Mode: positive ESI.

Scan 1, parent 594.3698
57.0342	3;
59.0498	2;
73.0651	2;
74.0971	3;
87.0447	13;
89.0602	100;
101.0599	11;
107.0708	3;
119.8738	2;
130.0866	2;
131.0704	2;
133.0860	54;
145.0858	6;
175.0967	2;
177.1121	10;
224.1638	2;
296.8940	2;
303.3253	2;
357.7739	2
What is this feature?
Ion C25H56NO14+, likely [M+NH4]+ of C25H52O14; structure open. It comes off at 216 s.
Ranked candidates for C25H52O14 [M+NH4]+: OCCOCCOCCOCCOCCOCCOCC(O)COCCOCCOCCOCCOCCO (in silico): 0.07; OCCOCCOCCOCCOCCOCCOCCOCCOCCOCCOCCOCC(O)CO (in silico): 0.05; COC(O)COCCOCCOCCOCCOCCOCCOCCOCCOCCOCCOCCO: 0.04; OCCOCCOCCOCCOCCOCCOCCOCC(O)COCCOCCOCCOCCO (in silico): 0.03; something else: 0.81
Peak assignments: 87.0447 C4H7O2+; 89.0602 C4H9O2+; 101.0599 C5H9O2+; 133.0860 C6H13O3+; 145.0858 C7H13O3+; 177.1121 C8H17O4+

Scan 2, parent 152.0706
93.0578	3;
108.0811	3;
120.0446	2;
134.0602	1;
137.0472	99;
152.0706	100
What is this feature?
The ion is C8H10NO2+. It comes off at 223 s.
Peak assignments: 137.0472 C7H7NO2+•; 152.0706 C8H10NO2+ (precursor)

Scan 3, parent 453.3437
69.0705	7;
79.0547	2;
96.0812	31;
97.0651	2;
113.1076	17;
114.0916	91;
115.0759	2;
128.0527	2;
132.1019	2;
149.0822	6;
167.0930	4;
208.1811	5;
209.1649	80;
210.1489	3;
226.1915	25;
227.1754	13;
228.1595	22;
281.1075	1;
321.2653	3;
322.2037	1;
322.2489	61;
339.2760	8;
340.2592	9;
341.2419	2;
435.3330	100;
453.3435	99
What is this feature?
The ion is C24H45N4O4+. It comes off at 226 s.
Peak assignments: 69.0705 C5H9+; 96.0812 C6H10N+; 113.1076 C6H13N2+; 114.0916 C6H12NO+; 208.1811 C12H22N3+; 209.1649 C12H21N2O+; 226.1915 C12H24N3O+; 227.1754 C12H23N2O2+; 228.1595 C12H22NO3+; 322.2489 C18H32N3O2+ (C6H13NO2 lost); 339.2760 C18H35N4O2+ (C6H10O2 lost); 435.3330 C24H43N4O3+ (H2O lost); 453.3435 C24H45N4O4+ (precursor)

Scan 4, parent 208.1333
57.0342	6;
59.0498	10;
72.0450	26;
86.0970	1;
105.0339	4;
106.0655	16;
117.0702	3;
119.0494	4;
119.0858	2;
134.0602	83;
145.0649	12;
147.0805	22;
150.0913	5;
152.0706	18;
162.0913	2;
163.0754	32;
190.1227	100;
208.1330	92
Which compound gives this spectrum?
The ion is C12H18NO2+. It comes off at 231 s.
Peak assignments: 57.0342 C3H5O+ (C9H13NO lost); 59.0498 C3H7O+ (C9H11NO lost); 72.0450 C3H6NO+ (C9H12O lost); 106.0655 C7H8N+ (C5H10O2 lost); 134.0602 C8H8NO+ (C4H10O lost); 145.0649 C10H9O+ (C2H9NO lost); 147.0805 C10H11O+ (C2H7NO lost); 150.0913 C9H12NO+ (C3H6O lost); 152.0706 C8H10NO2+ (C4H8 lost); 163.0754 C10H11O2+ (C2H7N lost); 190.1227 C12H16NO+ (H2O lost); 208.1330 C12H18NO2+ (precursor)

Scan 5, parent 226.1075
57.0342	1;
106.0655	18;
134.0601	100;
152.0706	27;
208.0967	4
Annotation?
Ion C11H16NO4+, likely [M+H]+ of C11H15NO4; structure open. It comes off at 231 s.
Peak assignments: 106.0655 C7H8N+ (C4H8O4 lost); 134.0601 C8H8NO+ (C3H8O3 lost); 152.0706 C8H10NO2+ (C3H6O2 lost); 208.0967 C11H14NO3+ (H2O lost)

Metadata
MS platform: Q Exactive HF
Preparation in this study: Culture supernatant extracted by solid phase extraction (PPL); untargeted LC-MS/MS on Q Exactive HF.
Material: culture supernatant
Extract: solid phase extraction (PPL)
Project: Iron Oxidizing Bacteria Exo-Metabolomics
